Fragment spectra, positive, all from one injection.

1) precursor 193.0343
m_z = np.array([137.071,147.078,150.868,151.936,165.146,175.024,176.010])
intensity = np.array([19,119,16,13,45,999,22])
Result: Composition C6H9O7+; not identified further. Estimated probability 0.95. Elutes at 10.1 min. CE 35.

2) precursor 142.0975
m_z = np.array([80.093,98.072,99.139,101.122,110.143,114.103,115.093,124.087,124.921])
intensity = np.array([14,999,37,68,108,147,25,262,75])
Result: Ion C6H12N3O+, likely [M+H]+ of C6H11N3O; structure open. Estimated probability 0.92. Elutes at 13.8 min. CE 35.
Possible structures for C6H11N3O [M+H]+ (probability): Histidinol, NC(CO)Cc1c[nH]cn1 10%; 2-(5-amino-3-methylpyrazol-1-yl)ethanol, Cc1cc(N)n(CCO)n1 3%; not listed 87%

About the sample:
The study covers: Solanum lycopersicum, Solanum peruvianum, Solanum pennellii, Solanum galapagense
Mass spectrometer: LTQ-FT (Thermo Fisher Scientific)
Run details: cultivar: LA0372; organism: Solanum peruvianum; tissue: fruit
Project: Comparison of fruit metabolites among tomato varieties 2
